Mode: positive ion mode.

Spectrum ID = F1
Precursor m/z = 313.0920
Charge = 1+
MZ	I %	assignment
65.0395	3
69.0344	2
70.0660	2
72.0816	1
84.0815	2
85.0291	2
86.0971	2
97.0290	3
110.0719	1
111.0445	2
121.0288	100	C7H5O2+
175.0606	3
ID: Likely formula C14H16O8 ([M+H]+, ion C14H17O8+). (p = 0.97). CE 27.5.
Structure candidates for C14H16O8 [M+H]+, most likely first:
36% O=C(OC1CC(O)(C(=O)O)CC(O)C1O)c1ccc(O)cc1
64% something else

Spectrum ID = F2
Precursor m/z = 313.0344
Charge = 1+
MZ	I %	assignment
116.9975	1
155.0493	2
171.0440	3
183.0441	1
199.0391	3
211.0390	4	C13H7O3+
227.0341	2
239.0340	2
267.0307	1
295.0238	100
313.0344	6	precursor
ID: Likely formula C16H8O7 ([M+H]+, ion C16H9O7+). (p = 0.89). CE 27.5.
Structure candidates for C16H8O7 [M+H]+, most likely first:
7% O=C(O)c1c(O)cc2oc3oc4ccccc4c3c(=O)c2c1O (in silico)
3% O=C1c2cc(O)cc(O)c2C(=O)c2c1cc1c(c2O)C(=O)OC1 (in silico)
90% something else

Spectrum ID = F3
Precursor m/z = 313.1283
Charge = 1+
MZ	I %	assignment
55.0551	38	C4H7+
57.0344	27	C3H5O+
67.0551	25	C5H7+
69.0343	58	C4H5O+
69.0708	25	C5H9+
79.0549	20	C6H7+
81.0342	51	C5H5O+
81.0706	30	C6H9+
82.0421	21
83.0498	41	C5H7O+
85.0291	21	C4H5O2+
91.0548	25	C7H7+
93.0704	35	C7H9+
95.0861	34	C7H11+
111.0809	100	C7H11O+
123.0808	19	C8H11O+
135.0806	26	C9H11O+
139.0754	88	C8H11O2+
141.0911	52	C8H13O2+
151.0755	30	C9H11O2+
209.1174	68	C12H17O3+
295.1178	85	C15H19O6+ (loss of H2O)
ID: Best formula C15H20O7 as [M+H]+; not identified further. CE 27.5.

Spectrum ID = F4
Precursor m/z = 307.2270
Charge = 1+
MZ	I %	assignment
55.0188	36	C3H3O+
55.0552	36	C4H7+
67.0551	43	C5H7+
69.0707	27	C5H9+
79.0549	26	C6H7+
81.0706	35	C6H9+
91.0549	18	C7H7+
93.0705	28	C7H9+
95.0497	16	C6H7O+
95.0861	40	C7H11+
98.0607	24
105.0704	19	C8H9+
107.0860	25	C8H11+
109.0653	72	C7H9O+
109.1016	19	C8H13+
111.0810	34	C7H11O+
119.0860	16	C9H11+
137.0963	22	C9H13O+
165.1274	17	C11H17O+
251.1652	16	C15H23O3+ (loss of C4H8)
275.2010	21	C18H27O2+ (loss of CH4O)
307.2282	100	precursor
ID: Ion formula C19H31O3+; adduct and structure open. (p = 1.00). CE 27.5.

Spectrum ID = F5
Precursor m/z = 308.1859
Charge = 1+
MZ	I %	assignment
103.0547	8	C8H7+
117.0702	5	C9H9+
123.0444	7	C7H7O2+
131.0494	24	C9H7O+
137.0598	9	C8H9O2+
145.0649	14	C10H9O+
147.0442	6	C9H7O2+
149.0599	68	C9H9O2+
159.0808	3	C11H11O+
161.0602	5	C10H9O2+
163.0755	19	C10H11O2+
164.0711	3
165.0549	5	C9H9O3+
173.0599	4
175.0755	7	C11H11O2+
177.0550	5	C10H9O3+
178.0583	3
255.1379	3	C17H19O2+ (loss of 2 H2O + NH3)
273.1485	8	C17H21O3+ (loss of H2O + NH3)
290.1752	3	C17H24NO3+ (loss of H2O)
291.1593	7	C17H23O4+ (loss of NH3)
308.1857	100	precursor
ID: Ion formula C17H26NO4+; adduct and structure open. (p = 0.99). CE 27.5.

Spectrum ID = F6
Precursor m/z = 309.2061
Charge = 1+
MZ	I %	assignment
55.0551	5	C4H7+
67.0551	8	C5H7+
69.0706	4	C5H9+
71.0863	5	C5H11+
79.0549	6	C6H7+
81.0705	9	C6H9+
91.0548	4	C7H7+
93.0705	4	C7H9+
95.0497	6	C6H7O+
95.0861	5	C7H11+
99.0810	3	C6H11O+
105.0703	3	C8H9+
107.0862	3	C8H11+
109.0651	4	C7H9O+
119.0859	3	C9H11+
123.0445	7	C7H7O2+
135.0809	3	C9H11O+
137.0599	6	C8H9O2+
193.1225	17	C12H17O2+
273.1855	4	C18H25O2+ (loss of 2 H2O)
291.1956	23	C18H27O3+ (loss of H2O)
309.2061	100	precursor
ID: Best ion formula, uncertain: C18H29O4+. (p = 0.50). CE 27.5.

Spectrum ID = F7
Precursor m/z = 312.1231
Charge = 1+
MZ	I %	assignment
89.0392	5	C7H5+
117.0338	21	C8H5O+
134.0367	2
145.0285	56	C9H5O2+
145.0648	2
149.0599	7	C9H9O2+
162.0550	1
177.0547	100	C10H9O3+
312.1230	7	precursor
ID: Ion formula C18H18NO4+; adduct and structure open. (p = 1.00). CE 27.5.

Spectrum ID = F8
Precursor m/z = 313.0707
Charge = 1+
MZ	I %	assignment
105.0340	2
153.0699	8	C12H9+
165.0700	4	C13H9+
181.0647	4	C13H9O+
209.0598	16	C14H9O2+
237.0545	7	C15H9O3+ (loss of C2H4O3)
252.0419	3
265.0496	35	C16H9O4+ (loss of CH4O2)
280.0369	4
295.0601	100	C17H11O5+ (loss of H2O)
296.0631	1
ID: Likely formula C17H12O6 ([M+H]+, ion C17H13O6+). Likely class: Anthracenes. (p = 0.99). CE 27.5.
Structure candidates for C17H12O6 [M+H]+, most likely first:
26% COc1cc2c(c(OC)c1C(=O)O)C(=O)c1ccccc1C2=O
3% COc1cc2oc3oc4ccccc4c3c(=O)c2c(O)c1CO (in silico)
71% something else

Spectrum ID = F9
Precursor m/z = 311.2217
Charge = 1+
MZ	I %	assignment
55.0551	18	C4H7+
67.0551	45	C5H7+
69.0707	19	C5H9+
79.0551	27	C6H7+
81.0706	50	C6H9+
91.0549	32	C7H7+
93.0705	28	C7H9+
95.0861	30	C7H11+
105.0703	34	C8H9+
107.0860	30	C8H11+
109.1017	21	C8H13+
117.0703	11	C9H9+
119.0858	29	C9H11+
121.1016	15	C9H13+
131.0858	13	C10H11+
133.1014	33	C10H13+
145.1015	16	C11H13+
147.1168	14	C11H15+
149.0964	13	C10H13O+
257.1901	11	C18H25O+ (loss of 3 H2O)
275.2007	100	C18H27O2+ (loss of 2 H2O)
293.2115	20	C18H29O3+ (loss of H2O)
ID: Ion formula C18H31O4+; adduct and structure open. Likely class: Fatty Acyls. (p = 1.00). CE 27.5.

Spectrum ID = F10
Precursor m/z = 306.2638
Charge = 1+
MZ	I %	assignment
55.0550	1
56.0504	3	C3H6N+
57.0708	3	C4H9+
58.0660	5	C3H8N+
60.0452	2	C2H6NO+
70.0659	1
71.0863	1
72.0815	2	C4H10N+
74.0608	3	C3H8NO+
85.1019	1
86.0608	4	C4H8NO+
88.0763	26	C4H10NO+
100.0762	1
104.0712	3	C4H10NO2+
118.0866	1
132.1021	7	C6H14NO2+
137.0598	1
162.1127	2	C7H16NO3+
166.1077	3	C6H16NO4+
214.2166	31	C13H28NO+ (loss of C3H8O3)
258.2430	10	C15H32NO2+ (loss of CH4O2)
306.2639	100	precursor
ID: Best ion formula, uncertain: C16H36NO4+. (p = 0.89). CE 27.5.

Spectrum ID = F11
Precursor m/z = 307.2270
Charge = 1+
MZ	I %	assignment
55.0552	60	C4H7+
67.0551	77	C5H7+
69.0708	30	C5H9+
79.0550	89	C6H7+
81.0707	100	C6H9+
83.0863	27	C6H11+
91.0549	47	C7H7+
93.0706	59	C7H9+
95.0862	59	C7H11+
97.1018	35	C7H13+
105.0703	48	C8H9+
107.0497	33	C7H7O+
107.0860	68	C8H11+
109.1016	29	C8H13+
119.0859	41	C9H11+
121.1017	20	C9H13+
125.0965	43	C8H13O+
133.1016	32	C10H13+
149.0963	52	C10H13O+
203.1278	39
219.1744	58	C15H23O+ (loss of C4H8O2)
275.2009	79	C18H27O2+ (loss of CH4O)
ID: Ion formula C19H31O3+; adduct and structure open. (p = 1.00). CE 27.5.

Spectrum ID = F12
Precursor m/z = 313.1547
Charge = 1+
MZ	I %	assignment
93.0704	2
103.0547	5	C8H7+
120.0811	100	C8H10N+
121.0652	1
166.0864	5	C9H12NO2+
177.0548	2
181.0740	1
269.0897	8
313.1548	4	precursor
ID: [M+H]+ of C18H20N2O3: Phe-Phe, NC(Cc1ccccc1)C(=O)NC(Cc1ccccc1)C(=O)O, or an isomer much like it. Likely class: Carboxylic acids and derivatives. (p = 0.96). CE 27.5.
Structure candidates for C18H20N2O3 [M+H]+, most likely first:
96% Phe-Phe, NC(Cc1ccccc1)C(=O)NC(Cc1ccccc1)C(=O)O
4% something else

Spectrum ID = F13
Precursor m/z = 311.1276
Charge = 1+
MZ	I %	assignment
105.0702	8	C8H9+
122.0365	10
137.0598	100	C8H9O2+
155.0491	7	C11H7O+
159.0806	10	C11H11O+
161.0598	14	C10H9O2+
187.0755	33	C12H11O2+
190.0777	24	C15H10+•
191.0856	52	C15H11+
218.0728	17	C16H10O+•
219.0805	66	C16H11O+ (loss of C3H8O3)
220.0880	7
235.0757	8	C16H11O2+ (loss of C3H8O2)
236.0832	14	C16H12O2+•
247.0754	27	C17H11O2+ (loss of C2H8O2)
251.1067	89	C17H15O2+ (loss of C2H4O2)
253.0861	7	C16H13O3+ (loss of C3H6O)
264.0782	9
279.1016	81	C18H15O3+ (loss of CH4O)
281.0806	12	C17H13O4+ (loss of C2H6)
296.1045	11	C18H16O4+•
311.1277	85	precursor
ID: Ion formula C19H19O4+; adduct and structure open. (p = 1.00). CE 27.5.

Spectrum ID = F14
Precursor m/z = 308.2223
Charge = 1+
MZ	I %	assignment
81.0705	2	C6H9+
91.0546	1
94.0420	2
122.0366	6
137.0598	100	C8H9O2+
172.1700	1	C10H22NO+
184.1698	3	C11H22NO+
287.1320	1
291.2315	1
ID: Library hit: Dihydrocapsaicin; C18H29NO3; [M+H]+; COc1cc(CNC(=O)CCCCCCC(C)C)ccc1O. Ambiguous: n-vanillyldecanamide (CCCCCCCCCC(=O)NCc1ccc(O)c(OC)c1) fits too. (Benzenoids / Phenols). CE 27.5.

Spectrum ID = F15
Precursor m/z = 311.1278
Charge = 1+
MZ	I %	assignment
91.0549	9	C7H7+
105.0704	10	C8H9+
122.0366	9
130.0653	34
133.0649	8	C9H9O+
137.0598	100	C8H9O2+
158.0602	52
159.0806	10	C11H11O+
161.0600	14	C10H9O2+
187.0757	27	C12H11O2+
190.0779	23	C15H10+•
191.0857	50	C15H11+
218.0728	14	C16H10O+•
219.0807	62	C16H11O+ (loss of C3H8O3)
235.0754	8	C16H11O2+ (loss of C3H8O2)
236.0835	13	C16H12O2+•
247.0756	26	C17H11O2+ (loss of C2H8O2)
251.1068	89	C17H15O2+ (loss of C2H4O2)
279.1017	73	C18H15O3+ (loss of CH4O)
281.0802	9
296.1042	9
311.1280	74	precursor
ID: Ion formula C19H19O4+; adduct and structure open. (p = 1.00). CE 27.5.

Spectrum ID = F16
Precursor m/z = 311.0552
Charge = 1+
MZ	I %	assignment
57.0708	10
81.0707	3
83.0499	3
111.0445	5
149.0233	3	C8H5O3+
153.0548	4
160.0156	4
178.0266	3
191.1067	4
193.0499	8
209.1174	26
214.0258	3
237.1123	22
238.0256	3
239.0340	6
255.1227	6
267.0290	3
268.0370	5
293.1751	4
293.2112	3
296.0317	70
311.0551	100	precursor
ID: Likely formula C17H10O6 ([M+H]+, ion C17H11O6+). (p = 0.97). CE 27.5.

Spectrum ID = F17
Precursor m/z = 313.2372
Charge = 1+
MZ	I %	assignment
55.0188	24	C3H3O+
55.0551	50	C4H7+
67.0551	68	C5H7+
69.0707	37	C5H9+
71.0863	31	C5H11+
79.0549	43	C6H7+
81.0706	82	C6H9+
83.0862	39	C6H11+
91.0549	41	C7H7+
93.0705	62	C7H9+
95.0861	41	C7H11+
97.0654	22	C6H9O+
99.0808	27	C6H11O+
105.0702	31	C8H9+
107.0859	32	C8H11+
109.1015	26	C8H13+
121.0650	44	C8H9O+
133.1014	23	C10H13+
147.1170	33	C11H15+
277.2162	100	C18H29O2+ (loss of 2 H2O)
295.0597	26
295.2270	57	C18H31O3+ (loss of H2O)
ID: Ion formula C18H33O4+; adduct and structure open. (p = 1.00). CE 27.5.

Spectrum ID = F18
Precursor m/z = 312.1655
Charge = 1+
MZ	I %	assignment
57.0344	6	C3H5O+
61.0293	11	C2H5O2+
69.0344	20	C4H5O+
69.0707	15	C5H9+
70.0660	11
81.0343	8	C5H5O+
84.0814	9
85.0291	100	C4H5O2+
86.0972	7
87.0811	12	C5H11O+
91.0396	6	C3H7O3+
97.0290	26	C5H5O2+
109.0288	8	C6H5O2+
120.0810	7
121.0288	19	C7H5O2+
127.0393	25	C6H7O3+
138.0550	5
145.0497	46	C6H9O4+
163.0602	11	C6H11O5+
177.0550	6
204.1019	6
250.1089	8
ID: Likely formula C12H22O8 ([M+NH4]+, ion C12H26NO8+). (p = 0.96). CE 27.5.

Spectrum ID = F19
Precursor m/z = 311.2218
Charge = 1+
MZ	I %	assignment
55.0187	72	C3H3O+
55.0551	69	C4H7+
57.0708	33	C4H9+
67.0551	71	C5H7+
69.0707	71	C5H9+
79.0550	34	C6H7+
81.0706	71	C6H9+
83.0862	38	C6H11+
91.0547	29	C7H7+
93.0705	51	C7H9+
95.0861	62	C7H11+
97.1017	29	C7H13+
107.0860	27	C8H11+
109.1018	26	C8H13+
121.1016	28	C9H13+
125.0964	86	C8H13O+
135.0443	100	C8H7O2+
161.0961	35	C11H13O+
209.1171	50	C12H17O3+
237.1119	40
275.2003	37	C18H27O2+ (loss of 2 H2O)
293.2111	44	C18H29O3+ (loss of H2O)
ID: Ion formula C18H31O4+; adduct and structure open. (p = 1.00). CE 27.5.

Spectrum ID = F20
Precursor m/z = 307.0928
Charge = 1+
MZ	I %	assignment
70.0660	10	C4H8N+
72.0816	8	C4H10N+
84.0815	7	C5H10N+
119.0497	5	C8H7O+
130.0653	83	C9H8N+
132.0446	22	C8H6NO+
132.0809	7	C9H10N+
146.0603	32	C9H8NO+
147.0442	19	C9H7O2+
157.0762	100	C10H9N2+
158.0602	73	C10H8NO+
159.0918	17	C10H11N2+
163.0391	5	C9H7O3+
175.0869	30	C10H11N2O+
185.0710	11	C11H9N2O+
203.0818	33	C11H11N2O2+
227.0816	12	C13H11N2O2+ (loss of CH4O4)
243.0769	11	C13H11N2O3+ (loss of CH2O2 + H2O)
245.0923	20	C13H13N2O3+ (loss of CH2O3)
261.0873	22	C13H13N2O4+ (loss of CH2O2)
271.0716	19	C14H11N2O4+ (loss of 2 H2O)
289.0822	24	C14H13N2O5+ (loss of H2O)
ID: Likely formula C14H14N2O6 ([M+H]+, ion C14H15N2O6+). (p = 0.94). CE 27.5.

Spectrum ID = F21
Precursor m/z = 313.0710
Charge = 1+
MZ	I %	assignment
55.0550	2
67.0552	2	C5H7+
69.0706	1
79.0550	2	C6H7+
81.0705	3
83.0862	2
93.0705	2
95.0861	3
109.1015	1
160.0156	6
168.0568	3
178.0262	6	C9H6O4+•
224.0472	8	C14H8O3+•
252.0421	41	C15H8O4+•
255.0297	1
277.2164	1
280.0369	42
295.0234	1
295.0605	1
297.0386	2
298.0475	11	C16H10O6+•
313.0708	100	precursor
ID: Likely formula C17H12O6 ([M+H]+, ion C17H13O6+). (p = 0.97). CE 27.5.
Structure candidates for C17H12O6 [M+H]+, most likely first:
6% COc1cc2oc3oc4ccccc4c3c(=O)c2c(O)c1OC (in silico)
4% 2-hydroxy-3,4-dimethoxy-[1]benzofuro[3,2-c]isochromen-5-one, COc1c(O)cc2c(c1OC)c(=O)oc1c3ccccc3oc21
90% something else

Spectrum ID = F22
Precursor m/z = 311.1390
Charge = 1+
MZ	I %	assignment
67.0551	1
70.0660	2
72.0816	2
81.0706	2
84.0815	2
86.0970	1
91.0549	5	C7H7+
93.0704	1
95.0860	1
98.9760	2
119.0495	4
120.0811	1
130.0653	100	C9H8N+
137.0599	38	C8H9O2+
158.0602	55	C10H8NO+
158.9967	1
194.0274	1
219.0805	1
251.1064	1
279.1006	1
294.1125	6	C18H16NO3+ (loss of NH3)
311.1367	5	precursor
ID: Likely formula C18H18N2O3 ([M+H]+, ion C18H19N2O3+). (p = 0.95). CE 27.5.
Structure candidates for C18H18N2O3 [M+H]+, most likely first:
5% O=C(CNCCc1ccc(O)c(O)c1)c1c[nH]c2ccccc12 (in silico)
5% N-[2-(3,4-dihydroxyphenyl)ethyl]-2-(1H-indol-3-yl)acetamide, O=C(Cc1c[nH]c2ccccc12)NCCc1ccc(O)c(O)c1 (in silico)
90% something else

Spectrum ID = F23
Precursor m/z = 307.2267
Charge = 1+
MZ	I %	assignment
55.0551	17	C4H7+
57.0707	7
67.0551	21	C5H7+
69.0707	15	C5H9+
71.0863	7	C5H11+
79.0549	13	C6H7+
81.0706	26	C6H9+
91.0548	10	C7H7+
93.0704	14	C7H9+
95.0497	18	C6H7O+
95.0861	19	C7H11+
98.0605	9
105.0704	12	C8H9+
107.0859	13	C8H11+
109.0652	42	C7H9O+
109.1014	7	C8H13+
119.0859	10	C9H11+
121.0650	8	C8H9O+
165.1275	94	C11H17O+
261.2210	9
289.2162	31	C19H29O2+ (loss of H2O)
307.2265	100	precursor
ID: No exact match. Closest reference: FA 18:3;O2 ([M+H-H2O]+ 293.2111), shifted by +14.0157 (+CH2). That gives C19H31O3+. The formula is firmer than the structure. CE 27.5.

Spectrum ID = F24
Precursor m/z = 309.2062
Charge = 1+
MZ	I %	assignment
55.0187	5	C3H3O+
55.0551	7	C4H7+
57.0344	35	C3H5O+
67.0551	25	C5H7+
79.0550	12	C6H7+
81.0706	12	C6H9+
85.0655	34	C5H9O+
91.0551	11	C7H7+
93.0704	13	C7H9+
95.0498	40	C6H7O+
95.0860	7	C7H11+
105.0705	7	C8H9+
107.0862	10	C8H11+
109.0652	40	C7H9O+
113.0601	100	C6H9O2+
117.0703	7	C9H9+
119.0861	7	C9H11+
131.0859	8	C10H11+
135.0806	31	C9H11O+
217.1592	12	C15H21O+ (loss of C3H8O3)
273.1849	18	C18H25O2+ (loss of 2 H2O)
291.1957	51	C18H27O3+ (loss of H2O)
ID: Ion formula C18H29O4+; adduct and structure open. (p = 0.97). CE 27.5.
Structure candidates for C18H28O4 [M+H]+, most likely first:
11% 9-L1-PhytoP (LMFA02030005), CCC1=C(C=CC(O)CCCCCCCC(=O)O)CCC1=O
89% something else

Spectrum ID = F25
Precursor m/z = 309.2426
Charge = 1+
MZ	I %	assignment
55.0551	17	C4H7+
67.0550	35	C5H7+
69.0707	49	C5H9+
79.0549	27	C6H7+
81.0706	77	C6H9+
91.0548	17	C7H7+
93.0704	31	C7H9+
95.0861	36	C7H11+
105.0702	18	C8H9+
107.0859	24	C8H11+
109.0652	15	C7H9O+
111.0444	15	C6H7O2+
119.0858	17	C9H11+
121.1014	24	C9H13+
125.0964	18	C8H13O+
135.1170	26	C10H15+
137.0598	100	C8H9O2+
147.1169	19	C11H15+
193.1226	16	C12H17O2+
277.1797	70
277.2158	37
309.2425	20	precursor
ID: Ion formula C19H33O3+; adduct and structure open. (p = 1.00). CE 27.5.

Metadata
Study organism: Bassia scoparia
MS platform: Q Exactive
Dataset: Reference metabolome of Bassia scoparia, several tissues, redundant spectra removed
